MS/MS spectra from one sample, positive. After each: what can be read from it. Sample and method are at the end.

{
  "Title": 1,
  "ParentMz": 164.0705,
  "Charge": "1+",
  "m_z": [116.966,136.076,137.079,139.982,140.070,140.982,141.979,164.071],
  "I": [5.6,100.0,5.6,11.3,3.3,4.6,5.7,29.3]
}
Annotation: The ion is C9H10NO2+. Another ion of the same compound would help confirm this. (p = 0.97). It comes off at 2.8 min.
Annotated peaks: 164.071 = C9H10NO2+ (precursor); 136.076 = C8H10NO+ loss of CO

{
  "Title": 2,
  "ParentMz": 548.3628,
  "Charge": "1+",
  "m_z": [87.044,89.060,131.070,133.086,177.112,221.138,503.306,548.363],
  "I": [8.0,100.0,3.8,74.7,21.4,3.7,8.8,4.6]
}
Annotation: Likely formula C24H50O12 ([M+NH4]+, ion C24H54NO12+). Likely class: Organooxygen compounds. (p = 0.95). It comes off at 2.9 min.
Candidates for C24H50O12 [M+NH4]+, with the chance of each: 13% CCOCCOCCOCCOCCOCCOCCOCCOCCOCCOCCOCCO (in silico); 87% none of these
Annotated peaks: 548.363 = C24H54NO12+ (precursor); 503.306 = C22H47O12+ loss of C2H7N; 177.112 = C8H17O4+; 133.086 = C6H13O3+; 89.060 = C4H9O2+; 87.044 = C4H7O2+

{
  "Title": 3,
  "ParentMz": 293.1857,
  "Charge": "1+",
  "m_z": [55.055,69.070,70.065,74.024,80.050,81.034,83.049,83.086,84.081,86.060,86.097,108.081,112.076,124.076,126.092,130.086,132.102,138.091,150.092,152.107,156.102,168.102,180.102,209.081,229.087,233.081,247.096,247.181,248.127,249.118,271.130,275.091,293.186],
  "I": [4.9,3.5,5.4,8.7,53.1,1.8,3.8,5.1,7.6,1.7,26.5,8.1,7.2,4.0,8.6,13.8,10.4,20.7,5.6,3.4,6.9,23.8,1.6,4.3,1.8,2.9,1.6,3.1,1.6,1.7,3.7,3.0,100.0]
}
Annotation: The ion is C16H25N2O3+. (p = 0.99). It comes off at 3.0 min.
Annotated peaks: 293.186 = C16H25N2O3+ (precursor); 247.181 = C15H23N2O+ loss of CH2O2; 168.102 = C9H14NO2+ loss of C7H11NO; 156.102 = C8H14NO2+ loss of C8H11NO; 152.107 = C9H14NO+ loss of C7H11NO2; 150.092 = C9H12NO+ loss of C7H13NO2; 138.091 = C8H12NO+ loss of C8H13NO2; 132.102 = C6H14NO2+ loss of C10H11NO; 130.086 = C6H12NO2+ loss of C10H13NO; 126.092 = C7H12NO+ loss of C9H13NO2; 124.076 = C7H10NO+ loss of C9H15NO2; 112.076 = C6H10NO+ loss of C10H15NO2; 108.081 = C7H10N+ loss of C9H15NO3; 86.097 = C5H12N+; 84.081 = C5H10N+; 83.086 = C6H11+; 83.049 = C5H7O+; 80.050 = C5H6N+; 74.024 = C2H4NO2+; 70.065 = C4H8N+; 69.070 = C5H9+; 55.055 = C4H7+

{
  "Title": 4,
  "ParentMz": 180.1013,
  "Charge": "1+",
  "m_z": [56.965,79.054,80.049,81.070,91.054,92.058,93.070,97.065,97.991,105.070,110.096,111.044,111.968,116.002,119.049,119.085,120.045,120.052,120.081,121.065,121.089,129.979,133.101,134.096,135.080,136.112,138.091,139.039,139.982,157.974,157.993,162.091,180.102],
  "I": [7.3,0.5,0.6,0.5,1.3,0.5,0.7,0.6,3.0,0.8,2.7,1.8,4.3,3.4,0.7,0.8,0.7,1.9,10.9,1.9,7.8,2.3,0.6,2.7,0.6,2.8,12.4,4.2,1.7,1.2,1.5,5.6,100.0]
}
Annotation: The ion is C10H14NO2+. May be an in-source fragment. (p = 0.99). It comes off at 3.1 min.
Annotated peaks: 180.102 = C10H14NO2+ (precursor); 162.091 = C10H12NO+ loss of H2O; 138.091 = C8H12NO+ loss of C2H2O; 136.112 = C9H14N+ loss of CO2; 135.080 = C9H11O+ loss of CH3NO; 134.096 = C9H12N+ loss of CH2O2; 121.089 = C8H11N+•; 121.065 = C8H9O+ loss of C2H5NO; 120.081 = C8H10N+ loss of C2H4O2; 120.045 = C7H6NO+ loss of C3H8O; 119.085 = C9H11+ loss of CH3NO2; 119.049 = C8H7O+ loss of C2H7NO; 111.044 = C6H7O2+ loss of C4H7N; 110.096 = C7H12N+ loss of C3H2O2; 105.070 = C8H9+ loss of C2H5NO2; 97.065 = C6H9O+ loss of C4H5NO; 93.070 = C7H9+ loss of C3H5NO2; 91.054 = C7H7+ loss of C3H7NO2; 81.070 = C6H9+ loss of C4H5NO2; 80.049 = C5H6N+ loss of C5H8O2; 79.054 = C6H7+ loss of C4H7NO2

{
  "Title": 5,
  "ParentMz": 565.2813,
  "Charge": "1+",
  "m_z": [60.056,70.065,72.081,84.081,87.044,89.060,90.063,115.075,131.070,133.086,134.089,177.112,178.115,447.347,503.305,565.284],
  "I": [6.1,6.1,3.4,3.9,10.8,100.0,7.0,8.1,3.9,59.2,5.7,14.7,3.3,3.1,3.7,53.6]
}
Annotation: Likely formula C24H46O13 ([M+Na]+, ion C24H46NaO13+). Another ion of the same compound would help confirm this. (p = 0.91). It comes off at 2.9 min.
Annotated peaks: 565.284 = C24H46NaO13+ (precursor); 177.112 = C8H17O4+; 133.086 = C6H13O3+; 115.075 = C6H11O2+; 89.060 = C4H9O2+; 87.044 = C4H7O2+

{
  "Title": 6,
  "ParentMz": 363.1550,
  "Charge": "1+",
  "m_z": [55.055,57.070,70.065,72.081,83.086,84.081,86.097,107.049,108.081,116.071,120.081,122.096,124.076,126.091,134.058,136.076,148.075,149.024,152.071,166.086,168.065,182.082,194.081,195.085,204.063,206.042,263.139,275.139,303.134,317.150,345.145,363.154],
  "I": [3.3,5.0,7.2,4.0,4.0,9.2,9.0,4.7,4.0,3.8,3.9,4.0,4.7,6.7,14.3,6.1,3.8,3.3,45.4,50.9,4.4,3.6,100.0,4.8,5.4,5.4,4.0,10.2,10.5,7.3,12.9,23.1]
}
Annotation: Likely formula C18H22N2O6 ([M+H]+, ion C18H23N2O6+). (p = 0.79). It comes off at 2.9 min.
Annotated peaks: 363.154 = C18H23N2O6+ (precursor); 345.145 = C18H21N2O5+ loss of H2O; 317.150 = C17H21N2O4+ loss of CH2O2; 303.134 = C16H19N2O4+ loss of C2H4O2; 275.139 = C15H19N2O3+ loss of C3H4O3; 194.081 = C10H12NO3+ loss of C8H11NO3; 168.065 = C8H10NO3+ loss of C10H13NO3; 166.086 = C9H12NO2+ loss of C9H11NO4; 152.071 = C8H10NO2+; 136.076 = C8H10NO+; 126.091 = C7H12NO+; 124.076 = C7H10NO+; 108.081 = C7H10N+; 107.049 = C7H7O+; 86.097 = C5H12N+; 84.081 = C5H10N+; 83.086 = C6H11+; 72.081 = C4H10N+; 70.065 = C4H8N+; 57.070 = C4H9+

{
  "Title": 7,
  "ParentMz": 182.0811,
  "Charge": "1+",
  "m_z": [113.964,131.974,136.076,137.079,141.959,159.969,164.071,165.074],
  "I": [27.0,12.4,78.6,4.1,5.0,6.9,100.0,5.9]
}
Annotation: Likely formula C9H11NO3 ([M+H]+, ion C9H12NO3+). (p = 0.90). It comes off at 2.8 min.
Annotated peaks: 164.071 = C9H10NO2+ loss of H2O; 136.076 = C8H10NO+ loss of CH2O2

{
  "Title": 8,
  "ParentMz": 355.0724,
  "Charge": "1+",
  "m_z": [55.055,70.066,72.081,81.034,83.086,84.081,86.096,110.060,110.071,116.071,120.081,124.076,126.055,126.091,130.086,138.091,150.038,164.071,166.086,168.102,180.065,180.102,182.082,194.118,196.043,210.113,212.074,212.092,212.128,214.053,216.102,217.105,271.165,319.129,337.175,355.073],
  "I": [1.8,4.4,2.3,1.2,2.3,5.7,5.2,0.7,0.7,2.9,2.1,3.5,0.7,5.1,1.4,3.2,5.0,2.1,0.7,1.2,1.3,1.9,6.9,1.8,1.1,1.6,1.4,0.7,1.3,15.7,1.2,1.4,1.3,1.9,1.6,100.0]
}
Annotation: Likely formula C16H16N2O4S ([M+Na]+, ion C16H16N2NaO4S+). Another ion of the same compound would help confirm this. (p = 0.93). It comes off at 2.8 min.
Annotated peaks: 355.073 = C16H16N2NaO4S+ (precursor); 216.102 = C13H14NO2+ loss of C3H2NNaO2S; 214.053 = C9H12NO3S+ loss of C7H4NNaO; 212.092 = C10H14NO4+ loss of C6H2NNaS; 212.074 = C10H14NO2S+ loss of C6H2NNaO2; 196.043 = C9H10NO2S+ loss of C7H6NNaO2; 182.082 = C9H12NO3+ loss of C7H4NNaOS; 180.102 = C10H14NO2+ loss of C6H2NNaO2S; 180.065 = C9H10NO3+ loss of C7H6NNaOS; 166.086 = C9H12NO2+ loss of C7H4NNaO2S; 164.071 = C9H10NO2+ loss of C7H6NNaO2S; 150.038 = C8H8NS+; 138.091 = C8H12NO+; 130.086 = C6H12NO2+; 126.091 = C7H12NO+; 126.055 = C6H8NO2+; 124.076 = C7H10NO+; 120.081 = C8H10N+; 116.071 = C5H10NO2+; 110.060 = C6H8NO+; 84.081 = C5H10N+; 83.086 = C6H11+; 81.034 = C5H5O+; 72.081 = C4H10N+; 70.066 = C4H8N+; 55.055 = C4H7+

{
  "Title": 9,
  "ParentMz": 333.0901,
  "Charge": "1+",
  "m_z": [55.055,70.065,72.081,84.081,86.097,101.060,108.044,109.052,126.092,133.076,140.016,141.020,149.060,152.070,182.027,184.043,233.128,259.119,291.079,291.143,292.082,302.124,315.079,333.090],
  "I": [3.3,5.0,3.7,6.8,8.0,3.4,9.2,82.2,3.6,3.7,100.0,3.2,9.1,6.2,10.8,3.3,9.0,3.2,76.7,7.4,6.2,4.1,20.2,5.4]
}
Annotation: Likely formula C16H16N2O4S ([M+H]+, ion C16H17N2O4S+). (p = 0.98). It comes off at 2.8 min.
Annotated peaks: 333.090 = C16H17N2O4S+ (precursor); 315.079 = C16H15N2O3S+ loss of H2O; 291.079 = C14H15N2O3S+ loss of C2H2O; 233.128 = C13H17N2O2+ loss of C3O2S; 182.027 = C8H8NO2S+ loss of C8H9NO2; 152.070 = C8H10NO2+ loss of C8H7NO2S; 149.060 = C9H9O2+ loss of C7H8N2O2S; 140.016 = C6H6NOS+ loss of C10H11NO3; 109.052 = C6H7NO+•; 108.044 = C6H6NO+; 84.081 = C5H10N+; 70.065 = C4H8N+

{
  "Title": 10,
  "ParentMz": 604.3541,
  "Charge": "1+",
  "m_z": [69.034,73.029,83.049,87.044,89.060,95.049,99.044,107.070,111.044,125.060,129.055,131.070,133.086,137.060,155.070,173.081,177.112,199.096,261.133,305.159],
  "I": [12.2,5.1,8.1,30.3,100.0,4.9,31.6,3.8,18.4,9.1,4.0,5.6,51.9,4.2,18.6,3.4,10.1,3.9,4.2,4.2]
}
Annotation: Likely formula C26H50O14 ([M+NH4]+, ion C26H54NO14+). (p = 0.96). It comes off at 2.9 min.
Annotated peaks: 305.159 = C14H25O7+; 261.133 = C12H21O6+; 177.112 = C8H17O4+; 155.070 = C8H11O3+; 137.060 = C8H9O2+; 133.086 = C6H13O3+; 131.070 = C6H11O3+; 129.055 = C6H9O3+; 125.060 = C7H9O2+; 111.044 = C6H7O2+; 99.044 = C5H7O2+; 95.049 = C6H7O+; 89.060 = C4H9O2+; 87.044 = C4H7O2+; 83.049 = C5H7O+; 73.029 = C3H5O2+; 69.034 = C4H5O+

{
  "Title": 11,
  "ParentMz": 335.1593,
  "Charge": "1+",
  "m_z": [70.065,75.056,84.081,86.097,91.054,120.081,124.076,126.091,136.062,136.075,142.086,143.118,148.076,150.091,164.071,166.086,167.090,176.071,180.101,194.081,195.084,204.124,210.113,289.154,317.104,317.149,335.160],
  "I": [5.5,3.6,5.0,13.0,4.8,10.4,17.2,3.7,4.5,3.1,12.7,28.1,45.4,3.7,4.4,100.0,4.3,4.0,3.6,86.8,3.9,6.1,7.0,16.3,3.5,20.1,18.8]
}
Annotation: Likely formula C17H22N2O5 ([M+H]+, ion C17H23N2O5+). (p = 0.74). It comes off at 2.9 min.
Annotated peaks: 335.160 = C17H23N2O5+ (precursor); 317.149 = C17H21N2O4+ loss of H2O; 289.154 = C16H21N2O3+ loss of CH2O2; 210.113 = C11H16NO3+ loss of C6H7NO2; 194.081 = C10H12NO3+ loss of C7H11NO2; 176.071 = C10H10NO2+ loss of C7H13NO3; 166.086 = C9H12NO2+ loss of C8H11NO3; 164.071 = C9H10NO2+ loss of C8H13NO3; 148.076 = C9H10NO+ loss of C8H13NO4; 143.118 = C7H15N2O+ loss of C10H8O4; 142.086 = C7H12NO2+ loss of C10H11NO3; 124.076 = C7H10NO+; 120.081 = C8H10N+; 91.054 = C7H7+; 86.097 = C5H12N+; 84.081 = C5H10N+; 70.065 = C4H8N+

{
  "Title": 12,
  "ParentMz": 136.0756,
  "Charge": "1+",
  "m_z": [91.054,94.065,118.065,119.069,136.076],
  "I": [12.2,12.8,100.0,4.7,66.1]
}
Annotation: The ion is C8H10NO+. (p = 1.00). It comes off at 3.0 min.
Annotated peaks: 136.076 = C8H10NO+ (precursor); 118.065 = C8H8N+ loss of H2O; 94.065 = C6H8N+ loss of C2H2O; 91.054 = C7H7+ loss of CH3NO

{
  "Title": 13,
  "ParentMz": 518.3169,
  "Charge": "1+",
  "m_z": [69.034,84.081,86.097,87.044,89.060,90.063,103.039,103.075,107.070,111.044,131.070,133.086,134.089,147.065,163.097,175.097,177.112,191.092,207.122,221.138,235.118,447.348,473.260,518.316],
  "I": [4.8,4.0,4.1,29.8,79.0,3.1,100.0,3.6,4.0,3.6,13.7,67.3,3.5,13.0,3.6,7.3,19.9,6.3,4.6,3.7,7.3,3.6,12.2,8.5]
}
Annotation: Likely formula C22H44O12 ([M+NH4]+, ion C22H48NO12+). (p = 0.93). It comes off at 2.8 min.
Candidates for C22H44O12 [M+NH4]+, with the chance of each: 20% CCOC(=O)COCCOCCOCCOCCOCCOCCOCCOCCOCCO (in silico); 3% COC(=O)CCOCCOCCOCCOCCOCCOCCOCCOCCOCCO; 77% none of these
Annotated peaks: 518.316 = C22H48NO12+ (precursor); 473.260 = C20H41O12+ loss of C2H7N; 235.118 = C10H19O6+; 207.122 = C9H19O5+; 191.092 = C8H15O5+; 177.112 = C8H17O4+; 175.097 = C8H15O4+; 147.065 = C6H11O4+; 133.086 = C6H13O3+; 131.070 = C6H11O3+; 103.039 = C4H7O3+; 89.060 = C4H9O2+; 87.044 = C4H7O2+; 69.034 = C4H5O+

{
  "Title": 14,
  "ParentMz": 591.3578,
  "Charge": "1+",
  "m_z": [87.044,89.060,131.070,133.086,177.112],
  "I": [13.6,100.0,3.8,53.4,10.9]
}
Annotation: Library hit: HO-PEG13-OH; C26H54O14; [M+H]+; OCCOCCOCCOCCOCCOCCOCCOCCOCCOCCOCCOCCOCCO. It comes off at 3.1 min.
Annotated peaks: 177.112 = C8H17O4+ (piece *CCOCCOCCOCCO); 133.086 = C6H13O3+ (piece *CCOCCOCCO); 131.070 = C6H11O3+; 89.060 = C4H9O2+ (piece *CCOCCO); 87.044 = C4H7O2+

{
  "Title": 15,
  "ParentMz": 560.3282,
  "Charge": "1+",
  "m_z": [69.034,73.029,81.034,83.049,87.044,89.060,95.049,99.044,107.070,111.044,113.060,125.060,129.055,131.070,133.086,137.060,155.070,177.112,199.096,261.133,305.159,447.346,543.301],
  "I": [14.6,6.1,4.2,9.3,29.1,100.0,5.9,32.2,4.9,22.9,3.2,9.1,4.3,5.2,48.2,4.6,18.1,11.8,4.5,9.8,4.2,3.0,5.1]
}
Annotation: Likely formula C24H46O13 ([M+NH4]+, ion C24H50NO13+). (p = 0.98). It comes off at 2.8 min.
Annotated peaks: 543.301 = C24H47O13+ loss of NH3; 305.159 = C14H25O7+; 261.133 = C12H21O6+; 199.096 = C10H15O4+; 177.112 = C8H17O4+; 155.070 = C8H11O3+; 137.060 = C8H9O2+; 133.086 = C6H13O3+; 131.070 = C6H11O3+; 129.055 = C6H9O3+; 125.060 = C7H9O2+; 111.044 = C6H7O2+; 107.070 = C4H11O3+; 99.044 = C5H7O2+; 95.049 = C6H7O+; 89.060 = C4H9O2+; 87.044 = C4H7O2+; 83.049 = C5H7O+; 81.034 = C5H5O+; 73.029 = C3H5O2+; 69.034 = C4H5O+

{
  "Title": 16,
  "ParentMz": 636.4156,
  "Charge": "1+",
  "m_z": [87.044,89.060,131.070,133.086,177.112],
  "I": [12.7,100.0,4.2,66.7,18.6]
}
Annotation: Likely formula C28H58O14 ([M+NH4]+, ion C28H62NO14+). (p = 0.94). It comes off at 3.1 min.
Candidates for C28H58O14 [M+NH4]+, with the chance of each: 19% CCOCCOCCOCCOCCOCCOCCOCCOCCOCCOCCOCCOCCOCCO; 13% OCCOCCOCCOCCOCCOCCOCCCCOCCOCCOCCOCCOCCOCCO (in silico); 68% none of these
Annotated peaks: 177.112 = C8H17O4+; 133.086 = C6H13O3+; 131.070 = C6H11O3+; 89.060 = C4H9O2+; 87.044 = C4H7O2+

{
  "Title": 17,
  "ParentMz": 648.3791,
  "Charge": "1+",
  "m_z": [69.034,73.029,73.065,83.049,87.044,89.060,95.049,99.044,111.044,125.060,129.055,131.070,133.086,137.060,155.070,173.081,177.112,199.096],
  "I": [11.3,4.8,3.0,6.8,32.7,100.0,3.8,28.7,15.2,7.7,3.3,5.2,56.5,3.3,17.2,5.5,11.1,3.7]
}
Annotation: Likely formula C28H54O15 ([M+NH4]+, ion C28H58NO15+). (p = 0.97). It comes off at 3.0 min.
Candidates for C28H54O15 [M+NH4]+, with the chance of each: 14% OCCOCCOCCOCCOCCOCCOC1COC2C(OCCOCCOCCOCCOCCO)COC12 (in silico); 86% none of these
Annotated peaks: 177.112 = C8H17O4+; 173.081 = C8H13O4+; 155.070 = C8H11O3+; 133.086 = C6H13O3+; 131.070 = C6H11O3+; 125.060 = C7H9O2+; 111.044 = C6H7O2+; 99.044 = C5H7O2+; 89.060 = C4H9O2+; 87.044 = C4H7O2+; 83.049 = C5H7O+; 73.029 = C3H5O2+; 69.034 = C4H5O+

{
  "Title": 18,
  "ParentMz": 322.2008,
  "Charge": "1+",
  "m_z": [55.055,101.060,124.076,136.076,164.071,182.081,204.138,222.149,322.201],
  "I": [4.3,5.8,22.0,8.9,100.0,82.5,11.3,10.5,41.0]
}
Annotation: The ion is C18H28NO4+. (p = 1.00). It comes off at 2.8 min.
Annotated peaks: 322.201 = C18H28NO4+ (precursor); 222.149 = C13H20NO2+ loss of C5H8O2; 204.138 = C13H18NO+ loss of C5H10O3; 182.081 = C9H12NO3+ loss of C9H16O; 164.071 = C9H10NO2+ loss of C9H18O2; 136.076 = C8H10NO+ loss of C10H18O3; 124.076 = C7H10NO+ loss of C11H18O3; 101.060 = C5H9O2+; 55.055 = C4H7+

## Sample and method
Organism or sample type: Homo sapiens
Mass spectrometer: Q Exactive
Sample: method: C18 RP UHPLC positive, Q Exactive; treatment: stored dry (no buffer); material: stool
Dataset: Neurogerm Core buffer-stored samples.
